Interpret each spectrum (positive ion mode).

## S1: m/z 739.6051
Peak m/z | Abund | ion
378.290 | 98 | 
378.791 | 57 | 
381.297 | 1000 | 
382.301 | 217 | 
383.303 | 26 | 
557.443 | 145 | C32H61O7+ (loss of C10H23NaO)
557.947 | 110 | 
558.448 | 41 | 
Annotation: Ion formula C42H84NaO8+; adduct and structure open. RT 625 s.

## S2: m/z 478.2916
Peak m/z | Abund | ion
123.116 | 106 | C9H15+
142.023 | 144 | 
163.142 | 117 | 
167.145 | 110 | 
209.145 | 102 | 
216.065 | 133 | C12H10NO3+
314.927 | 159 | 
337.271 | 1000 | C21H37O3+ (loss of C2H8NO4P)
337.382 | 117 | 
338.282 | 318 | C17H41NO3P+ (loss of C6H4O4)
359.404 | 144 | 
387.421 | 144 | 
397.859 | 121 | 
399.076 | 121 | 
403.158 | 106 | 
407.010 | 121 | 
417.237 | 114 | C21H38O6P+ (loss of C2H7NO)
439.780 | 114 | 
441.133 | 140 | 
443.670 | 133 | 
461.278 | 273 | 
478.291 | 875 | C23H45NO7P+ (precursor)
Annotation: LPE 18:2, C23H44NO7P, [M+H]+; lysophosphatidylethanolamine by its class-specific fragments. RT 414 s.

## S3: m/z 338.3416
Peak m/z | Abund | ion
81.070 | 19 | C6H9+
83.087 | 32 | C6H11+
95.085 | 19 | C7H11+
97.100 | 30 | C7H13+
100.076 | 20 | C5H10NO+
109.100 | 12 | C8H13+
111.117 | 27 | C8H15+
114.091 | 21 | C6H12NO+
121.099 | 14 | 
125.096 | 20 | C8H13O+
125.132 | 14 | C9H17+
128.107 | 18 | C7H14NO+
135.116 | 18 | C10H15+
149.133 | 25 | C11H17+ (loss of C11H27NO)
170.155 | 14 | C10H20NO+ (loss of C12H24)
240.231 | 14 | C15H30NO+ (loss of C7H14)
254.249 | 15 | C16H32NO+ (loss of C6H12)
282.277 | 12 | C18H36NO+ (loss of C4H8)
303.306 | 31 | C22H39+ (loss of H2O + NH3)
321.316 | 106 | C22H41O+ (loss of NH3)
322.321 | 20 | 
338.342 | 1000 | C22H44NO+ (precursor)
Annotation: FA 22:1 amide, C22H43NO, [M+H]+ (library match). Compound class: fatty acid amide. RT 682 s.

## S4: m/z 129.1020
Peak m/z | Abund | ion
85.077 | 51 | 
87.091 | 122 | C4H11N2+ (loss of C2H2O)
129.102 | 1000 | C6H13N2O+ (precursor)
Annotation: Likely formula C6H12N2O ([M+H]+, ion C6H13N2O+). RT 875 s.
Candidates for C6H12N2O [M+H]+, with the chance of each: 1-Acetylpiperazine, CC(=O)N1CCNCC1 (0.48) | something else (0.52)

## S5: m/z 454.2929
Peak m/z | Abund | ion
216.068 | 115 | 
282.278 | 87 | C18H36NO+ (loss of C3H9O6P)
292.939 | 120 | 
313.274 | 1000 | C19H37O3+ (loss of C2H8NO4P)
313.328 | 84 | 
314.270 | 168 | C18H36NO3+ (loss of C3H9O4P)
352.177 | 137 | 
367.177 | 87 | 
367.357 | 112 | 
382.878 | 87 | 
388.887 | 146 | 
394.322 | 90 | 
397.364 | 129 | 
405.487 | 101 | 
407.840 | 84 | 
410.771 | 95 | 
428.833 | 84 | 
429.354 | 92 | 
432.878 | 112 | 
436.069 | 134 | 
436.282 | 137 | C21H43NO6P+ (loss of H2O)
454.295 | 863 | C21H45NO7P+ (precursor)
Annotation: Fragments are those of a lysophosphatidylethanolamine. Mass fits LPE 16:0, C21H44NO7P, as [M+H]+. Branching and the place of the chain on the backbone are not determined. RT 432 s.

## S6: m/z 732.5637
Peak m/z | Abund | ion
173.176 | 25 | 
233.215 | 25 | 
245.231 | 51 | 
262.253 | 170 | C18H32N+
263.237 | 84 | C18H31O+
272.257 | 56 | C16H34NO2+
280.233 | 40 | 
280.261 | 181 | C18H34NO+
281.271 | 36 | 
298.269 | 105 | 
299.281 | 26 | 
534.490 | 59 | C34H64NO3+ (loss of C6H14O7)
535.488 | 64 | C38H63O+ (loss of C2H15NO9)
552.428 | 29 | 
552.499 | 555 | C34H66NO4+ (loss of C6H12O6)
553.504 | 105 | 
554.504 | 64 | 
563.462 | 40 | 
570.432 | 59 | C32H60NO7+ (loss of C8H18O3)
570.508 | 1000 | C34H68NO5+ (loss of C6H10O5)
571.512 | 435 | 
732.561 | 57 | C40H78NO10+ (precursor)
Annotation: Likely formula C40H77NO10 ([M+H]+, ion C40H78NO10+). RT 676 s.

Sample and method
Species: Citrus sinensis
Mass spectrometer: maXis 4G
Preparation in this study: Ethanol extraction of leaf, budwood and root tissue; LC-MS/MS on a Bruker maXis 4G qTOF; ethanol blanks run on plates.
Extract: ethanol
Genotype: rootstock Sour Orange
Health: Sick
Setting: orchard grove
Strain: Parson Brown scion
Material: Budwood
Disease rating: 3
Dataset: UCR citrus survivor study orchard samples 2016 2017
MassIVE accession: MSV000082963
